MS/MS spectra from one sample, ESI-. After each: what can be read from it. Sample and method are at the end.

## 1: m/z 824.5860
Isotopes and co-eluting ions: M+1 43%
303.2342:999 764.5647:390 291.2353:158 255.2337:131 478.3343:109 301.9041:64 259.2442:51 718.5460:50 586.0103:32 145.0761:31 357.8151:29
Ion C46H83NO9P-, likely [M+HCOO]- of C45H82NO7P; structure open. Likely class: Glycerophospholipids. Retention 10.4 min. Collision energy 25.
Peaks: 255.2337 C16H31O2-; 259.2442 C19H31-; 303.2342 C20H31O2-; 718.5460 C46H72NO5-; 764.5647 C44H79NO7P- (loss of C2H4O2)

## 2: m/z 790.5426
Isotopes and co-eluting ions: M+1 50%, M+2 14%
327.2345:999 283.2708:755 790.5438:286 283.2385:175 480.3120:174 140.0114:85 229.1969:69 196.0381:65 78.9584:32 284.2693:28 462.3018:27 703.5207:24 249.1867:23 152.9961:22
Ion C45H77NO8P-, likely [M-H]- of C45H78NO8P; structure open. Likely class: Glycerophospholipids. Retention 10.7 min. Collision energy 25.
Peaks: 140.0114 C2H7NO4P-; 196.0381 C5H11NO5P-; 229.1969 C17H25-; 327.2345 C22H31O2-; 480.3120 C23H47NO7P-; 790.5438 C45H77NO8P- precursor

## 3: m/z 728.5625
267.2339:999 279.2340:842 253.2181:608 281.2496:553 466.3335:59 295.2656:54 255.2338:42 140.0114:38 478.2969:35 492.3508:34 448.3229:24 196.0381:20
Ion C41H79NO7P-, likely [M-H]- of C41H80NO7P; structure open. Likely class: Glycerophospholipids. Retention 10.3 min. Collision energy 25.
Peaks: 253.2181 C16H29O2-; 255.2338 C16H31O2-; 267.2339 C17H31O2-; 279.2340 C18H31O2-; 281.2496 C18H33O2-; 295.2656 C19H35O2-

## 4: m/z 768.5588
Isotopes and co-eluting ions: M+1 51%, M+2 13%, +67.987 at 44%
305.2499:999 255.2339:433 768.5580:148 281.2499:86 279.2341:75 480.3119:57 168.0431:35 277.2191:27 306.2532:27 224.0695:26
Composition C43H79NO8P-; not identified further. Likely class: Glycerophospholipids. Retention 10.3 min. Collision energy 25.
Peaks: 255.2339 C16H31O2-; 279.2341 C18H31O2-; 281.2499 C18H33O2-; 305.2499 C20H33O2-; 480.3119 C23H47NO7P-; 768.5580 C43H79NO8P- precursor

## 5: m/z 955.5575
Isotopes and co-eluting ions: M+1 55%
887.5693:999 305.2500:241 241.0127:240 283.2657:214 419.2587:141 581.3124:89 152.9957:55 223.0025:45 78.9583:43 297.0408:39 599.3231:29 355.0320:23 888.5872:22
[M-H+HCOONa]- of PI 38:3, C47H85O13P. Another ion of the same compound would help confirm this. Retention 10.2 min. Collision energy 25.
Peaks: 283.2657 C18H35O2-; 305.2500 C20H33O2-; 581.3124 C27H50O11P-; 887.5693 C47H84O13P- (loss of CHNaO2)

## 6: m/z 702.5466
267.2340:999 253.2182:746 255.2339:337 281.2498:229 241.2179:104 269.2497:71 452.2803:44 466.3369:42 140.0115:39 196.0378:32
[M-H]- of PC O-31:1, C39H78NO7P. Retention 10.3 min. Collision energy 25.
Peaks: 241.2179 C15H29O2-; 253.2182 C16H29O2-; 255.2339 C16H31O2-; 267.2340 C17H31O2-; 269.2497 C17H33O2-; 281.2498 C18H33O2-; 452.2803 C21H43NO7P-

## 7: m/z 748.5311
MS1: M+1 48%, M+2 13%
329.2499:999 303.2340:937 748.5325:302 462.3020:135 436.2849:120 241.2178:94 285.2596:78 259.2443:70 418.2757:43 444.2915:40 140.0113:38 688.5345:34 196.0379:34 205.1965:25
Composition C43H75NO7P-; not identified further. Likely class: Glycerophospholipids. Retention 10.4 min. Collision energy 25.
Peaks: 241.2178 C15H29O2-; 259.2443 C19H31-; 285.2596 C21H33-; 303.2340 C20H31O2-; 329.2499 C22H33O2-; 436.2849 C21H43NO6P-; 748.5325 C43H75NO7P- precursor

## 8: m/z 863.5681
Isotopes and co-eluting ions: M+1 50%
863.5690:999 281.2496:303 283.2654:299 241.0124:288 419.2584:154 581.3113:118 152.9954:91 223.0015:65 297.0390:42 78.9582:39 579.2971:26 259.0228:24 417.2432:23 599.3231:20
Fragments are those of a phosphatidylinositol. Mass fits PI 18:0_18:1, C45H85O13P, as [M-H]-. Retention 10.4 min. Collision energy 25.
Peaks: 152.9954 C3H6O5P-; 223.0015 C6H8O7P-; 241.0124 C6H10O8P-; 259.0228 C6H12O9P-; 281.2496 C18H33O2-; 283.2654 C18H35O2-; 297.0390 C9H14O9P-; 417.2432 C21H38O6P-; 419.2584 C21H40O6P-; 579.2971 C27H48O11P-; 581.3113 C27H50O11P-; 599.3231 C27H52O12P-; 863.5690 C45H84O13P- precursor

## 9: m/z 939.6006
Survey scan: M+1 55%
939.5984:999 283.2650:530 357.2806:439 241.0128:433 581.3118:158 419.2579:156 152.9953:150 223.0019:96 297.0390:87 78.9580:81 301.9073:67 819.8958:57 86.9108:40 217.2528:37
Head-group and chain ions give phosphatidylinositol: PI 18:0_24:5, C51H89O13P, [M-H]-. Retention 10.3 min. Collision energy 25.
Peaks: 223.0019 C6H8O7P-; 241.0128 C6H10O8P-; 283.2650 C18H35O2-; 297.0390 C9H14O9P-; 357.2806 C24H37O2-; 419.2579 C21H40O6P-; 581.3118 C27H50O11P-; 939.5984 C51H88O13P- precursor

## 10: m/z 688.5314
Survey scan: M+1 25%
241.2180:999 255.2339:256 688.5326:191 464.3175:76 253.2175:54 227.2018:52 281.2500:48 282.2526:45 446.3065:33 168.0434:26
Composition C38H75NO7P-; not identified further. Likely class: Glycerophospholipids. Retention 10.4 min. Collision energy 25.
Peaks: 227.2018 C14H27O2-; 241.2180 C15H29O2-; 253.2175 C16H29O2-; 255.2339 C16H31O2-; 281.2500 C18H33O2-; 464.3175 C23H47NO6P-; 688.5326 C38H75NO7P- precursor

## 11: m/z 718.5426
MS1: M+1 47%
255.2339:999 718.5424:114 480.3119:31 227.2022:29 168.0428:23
Composition C39H77NO8P-; not identified further. Likely class: Glycerophospholipids. Retention 10.5 min. Collision energy 25.
Peaks: 255.2339 C16H31O2-; 718.5424 C39H77NO8P- precursor

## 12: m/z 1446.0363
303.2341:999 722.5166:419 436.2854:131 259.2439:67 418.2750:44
[2M-H]- of PE O-36:5, C41H74NO7P. Another ion of the same compound would help confirm this. Retention 10.3 min. Collision energy 25.
Peaks: 259.2439 C19H31-; 303.2341 C20H31O2-; 418.2750 C21H41NO5P-; 436.2854 C21H43NO6P-

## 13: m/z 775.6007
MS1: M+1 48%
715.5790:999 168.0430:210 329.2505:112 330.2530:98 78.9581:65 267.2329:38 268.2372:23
SM 36:1;O2, C41H83N2O6P, [M+HCOO]-; sphingomyelin by its class-specific fragments. Retention 10.5 min. Collision energy 25.
Peaks: 168.0430 C4H11NO4P-; 329.2505 C22H33O2-; 715.5790 C40H80N2O6P- (loss of C2H4O2)

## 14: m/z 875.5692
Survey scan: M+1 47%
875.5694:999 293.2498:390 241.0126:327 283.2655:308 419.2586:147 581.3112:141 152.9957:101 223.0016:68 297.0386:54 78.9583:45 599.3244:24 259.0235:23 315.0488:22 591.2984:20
[M-H]- of PI 18:0_19:2, C46H85O13P (rule-based lipid annotation). Retention 10.4 min. Collision energy 25.
Peaks: 152.9957 C3H6O5P-; 223.0016 C6H8O7P-; 241.0126 C6H10O8P-; 259.0235 C6H12O9P-; 283.2655 C18H35O2-; 293.2498 C19H33O2-; 297.0386 C9H14O9P-; 315.0488 C9H16O10P-; 419.2586 C21H40O6P-; 581.3112 C27H50O11P-; 875.5694 C46H84O13P- precursor

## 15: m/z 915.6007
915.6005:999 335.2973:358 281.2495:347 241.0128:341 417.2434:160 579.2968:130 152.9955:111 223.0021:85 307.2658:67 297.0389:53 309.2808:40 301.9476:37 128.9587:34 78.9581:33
Level 3: PI 18:1_22:2 | C49H89O13P | [M-H]-. Retention 10.7 min. Collision energy 25.
Peaks: 152.9955 C3H6O5P-; 223.0021 C6H8O7P-; 241.0128 C6H10O8P-; 281.2495 C18H33O2-; 297.0389 C9H14O9P-; 307.2658 C20H35O2-; 309.2808 C20H37O2-; 335.2973 C22H39O2-; 417.2434 C21H38O6P-; 579.2968 C27H48O11P-; 915.6005 C49H88O13P- precursor

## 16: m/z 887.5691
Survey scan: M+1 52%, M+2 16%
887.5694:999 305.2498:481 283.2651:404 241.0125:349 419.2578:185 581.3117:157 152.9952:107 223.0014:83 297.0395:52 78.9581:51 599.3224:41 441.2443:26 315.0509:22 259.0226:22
[M-H]- of PI 18:0_20:3, C47H85O13P (rule-based lipid annotation). Retention 10.3 min. Collision energy 25.
Peaks: 223.0014 C6H8O7P-; 241.0125 C6H10O8P-; 259.0226 C6H12O9P-; 283.2651 C18H35O2-; 297.0395 C9H14O9P-; 305.2498 C20H33O2-; 419.2578 C21H40O6P-; 441.2443 C30H33O3-; 581.3117 C27H50O11P-; 599.3224 C27H52O12P-; 887.5694 C47H84O13P- precursor

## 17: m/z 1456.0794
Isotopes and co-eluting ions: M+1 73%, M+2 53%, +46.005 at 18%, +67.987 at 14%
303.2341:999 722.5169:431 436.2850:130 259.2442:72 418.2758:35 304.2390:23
Unknown. Retention 10.4 min. Collision energy 25.

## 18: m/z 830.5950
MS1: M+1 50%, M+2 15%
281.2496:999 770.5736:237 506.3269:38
PC 18:1_18:1, C44H84NO8P, [M+HCOO]-; phosphatidylcholine by its class-specific fragments. Retention 10.6 min. Collision energy 25.
Peaks: 281.2496 C18H33O2-; 770.5736 C43H81NO8P- (loss of C2H4O2)

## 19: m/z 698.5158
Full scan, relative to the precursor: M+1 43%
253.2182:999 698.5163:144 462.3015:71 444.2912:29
Composition C39H73NO7P-; not identified further. Likely class: Glycerophospholipids. Retention 10.4 min. Collision energy 25.
Peaks: 253.2182 C16H29O2-; 462.3015 C23H45NO6P-; 698.5163 C39H73NO7P- precursor

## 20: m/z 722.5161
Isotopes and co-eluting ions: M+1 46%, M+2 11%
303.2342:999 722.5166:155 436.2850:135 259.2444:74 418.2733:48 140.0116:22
Composition C41H73NO7P-; not identified further. Likely class: Glycerophospholipids. Retention 10.4 min. Collision energy 25.
Peaks: 259.2444 C19H31-; 303.2342 C20H31O2-; 418.2733 C21H41NO5P-; 436.2850 C21H43NO6P-; 722.5166 C41H73NO7P- precursor

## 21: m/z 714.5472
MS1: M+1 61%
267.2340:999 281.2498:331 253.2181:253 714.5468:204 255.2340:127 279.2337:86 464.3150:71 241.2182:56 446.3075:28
Ion C40H77NO7P-, likely [M-H]- of C40H78NO7P; structure open. Likely class: Glycerophospholipids. Retention 10.5 min. Collision energy 25.
Peaks: 241.2182 C15H29O2-; 253.2181 C16H29O2-; 255.2340 C16H31O2-; 267.2340 C17H31O2-; 279.2337 C18H31O2-; 281.2498 C18H33O2-; 464.3150 C23H47NO6P-; 714.5468 C40H77NO7P- precursor

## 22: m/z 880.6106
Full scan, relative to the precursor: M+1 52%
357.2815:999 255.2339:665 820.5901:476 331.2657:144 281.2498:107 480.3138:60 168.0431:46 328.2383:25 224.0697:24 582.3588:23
[M+HCOO]- of PC 16:0_24:5, C48H86NO8P (rule-based lipid annotation). Retention 10.4 min. Collision energy 25.
Peaks: 168.0431 C4H11NO4P-; 255.2339 C16H31O2-; 281.2498 C18H33O2-; 331.2657 C22H35O2-; 357.2815 C24H37O2-; 480.3138 C30H42NO4-; 820.5901 C47H83NO8P- (loss of C2H4O2)

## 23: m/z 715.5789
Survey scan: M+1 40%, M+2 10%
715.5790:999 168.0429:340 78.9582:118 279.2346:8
Ion C40H80N2O6P-, likely [M-H]- of C40H81N2O6P; structure open. Retention 10.4 min. Collision energy 25.
Peaks: 168.0429 C4H11NO4P-; 715.5790 C40H80N2O6P- precursor

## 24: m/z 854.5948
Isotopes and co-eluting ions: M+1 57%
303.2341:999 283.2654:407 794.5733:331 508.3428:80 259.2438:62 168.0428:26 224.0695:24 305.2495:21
Head-group and chain ions give phosphatidylcholine: PC 18:0_20:4, C46H84NO8P, [M+HCOO]-. Retention 10.7 min. Collision energy 25.
Peaks: 259.2438 C19H31-; 283.2654 C18H35O2-; 303.2341 C20H31O2-; 508.3428 C25H51NO7P-; 794.5733 C45H81NO8P- (loss of C2H4O2)

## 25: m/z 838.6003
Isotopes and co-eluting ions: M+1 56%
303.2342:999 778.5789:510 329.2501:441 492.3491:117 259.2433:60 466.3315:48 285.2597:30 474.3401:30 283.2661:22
Ion C47H85NO9P-, likely [M+HCOO]- of C46H84NO7P; structure open. Likely class: Glycerophospholipids. Retention 10.2 min. Collision energy 25.
Peaks: 259.2433 C19H31-; 303.2342 C20H31O2-; 329.2501 C22H33O2-; 466.3315 C23H49NO6P-; 778.5789 C45H81NO7P- (loss of C2H4O2)

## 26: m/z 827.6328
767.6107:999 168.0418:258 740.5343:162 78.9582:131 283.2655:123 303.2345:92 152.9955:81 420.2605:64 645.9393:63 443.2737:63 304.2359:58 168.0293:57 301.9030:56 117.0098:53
[M+HCOO]- of SM 40:3;O2, C45H87N2O6P. Retention 10.7 min. Collision energy 25.
Peaks: 283.2655 C18H35O2-; 303.2345 C20H31O2-; 443.2737 C27H40O3P-; 767.6107 C44H84N2O6P- (loss of C2H4O2)

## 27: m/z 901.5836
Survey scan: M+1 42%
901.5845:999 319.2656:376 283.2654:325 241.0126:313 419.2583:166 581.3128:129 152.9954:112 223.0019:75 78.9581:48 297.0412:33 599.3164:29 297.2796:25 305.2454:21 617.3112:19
PI 18:0_21:3, C48H87O13P, [M-H]-; phosphatidylinositol by its class-specific fragments. Double-bond positions are not determined. Retention 10.5 min. Collision energy 25.
Peaks: 152.9954 C3H6O5P-; 223.0019 C6H8O7P-; 241.0126 C6H10O8P-; 283.2654 C18H35O2-; 297.0412 C16H9O6-; 319.2656 C21H35O2-; 419.2583 C21H40O6P-; 581.3128 C27H50O11P-; 617.3112 C30H50O11P-; 901.5845 C48H86O13P- precursor

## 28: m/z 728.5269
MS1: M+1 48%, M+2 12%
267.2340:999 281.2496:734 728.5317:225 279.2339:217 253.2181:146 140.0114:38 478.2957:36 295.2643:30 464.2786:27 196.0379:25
Level 3: PE 17:1_18:1 | C40H76NO8P | [M-H]-. Retention 10.4 min. Collision energy 25.
Peaks: 253.2181 C16H29O2-; 267.2340 C17H31O2-; 279.2339 C18H31O2-; 281.2496 C18H33O2-; 728.5317 C40H75NO8P- precursor

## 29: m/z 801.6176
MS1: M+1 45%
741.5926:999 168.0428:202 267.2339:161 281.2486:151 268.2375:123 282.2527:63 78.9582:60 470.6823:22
Fragments are those of a sphingomyelin. Mass fits SM 38:2;O2, C43H85N2O6P, as [M+HCOO]-. Retention 10.6 min. Collision energy 25.
Peaks: 168.0428 C4H11NO4P-; 267.2339 C17H31O2-; 281.2486 C18H33O2-; 741.5926 C42H82N2O6P- (loss of C2H4O2)

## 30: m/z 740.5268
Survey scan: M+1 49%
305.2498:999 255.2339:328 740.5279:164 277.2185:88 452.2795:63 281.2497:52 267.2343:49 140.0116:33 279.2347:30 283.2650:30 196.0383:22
Fragments are those of a phosphatidylethanolamine. Mass fits PE 16:0_20:3, C41H76NO8P, as [M-H]-. Possibly an in-source product of scan 26. Retention 10.7 min. Collision energy 25.
Peaks: 255.2339 C16H31O2-; 267.2343 C17H31O2-; 277.2185 C18H29O2-; 281.2497 C18H33O2-; 305.2498 C20H33O2-; 452.2795 C21H43NO7P-; 740.5279 C41H75NO8P- precursor

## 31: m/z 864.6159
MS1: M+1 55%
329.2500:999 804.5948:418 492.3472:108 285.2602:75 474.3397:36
Ion C49H87NO9P-, likely [M+HCOO]- of C48H86NO7P; structure open. Likely class: Glycerophospholipids. Retention 10.3 min. Collision energy 25.
Peaks: 285.2602 C21H33-; 329.2500 C22H33O2-; 492.3472 C25H51NO6P-; 804.5948 C47H83NO7P- (loss of C2H4O2)

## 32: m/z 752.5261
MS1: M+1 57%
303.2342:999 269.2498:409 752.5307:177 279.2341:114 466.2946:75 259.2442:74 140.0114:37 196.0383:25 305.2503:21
Lipid: PE 17:0_20:4 (C42H76NO8P, [M-H]-). Retention 10.4 min. Collision energy 25.
Peaks: 259.2442 C19H31-; 269.2498 C17H33O2-; 279.2341 C18H31O2-; 303.2342 C20H31O2-; 466.2946 C22H45NO7P-; 752.5307 C42H75NO8P- precursor

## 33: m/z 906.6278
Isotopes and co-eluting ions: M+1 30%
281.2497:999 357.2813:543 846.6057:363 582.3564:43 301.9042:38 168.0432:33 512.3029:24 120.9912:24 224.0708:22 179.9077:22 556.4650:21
phosphatidylcholine; PC 18:1_24:5; C50H88NO8P; [M+HCOO]-. Retention 10.5 min. Collision energy 25.
Peaks: 281.2497 C18H33O2-; 357.2813 C24H37O2-; 846.6057 C49H85NO8P- (loss of C2H4O2)

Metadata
Organism: Homo sapiens
Mass spectrometer: ABI Sciex 6600 TripleTOF
Study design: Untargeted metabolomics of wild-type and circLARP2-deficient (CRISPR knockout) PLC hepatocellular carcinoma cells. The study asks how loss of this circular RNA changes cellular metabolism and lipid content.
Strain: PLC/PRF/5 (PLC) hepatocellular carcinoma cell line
Genotype: wild type
Material: Cultured cells
Run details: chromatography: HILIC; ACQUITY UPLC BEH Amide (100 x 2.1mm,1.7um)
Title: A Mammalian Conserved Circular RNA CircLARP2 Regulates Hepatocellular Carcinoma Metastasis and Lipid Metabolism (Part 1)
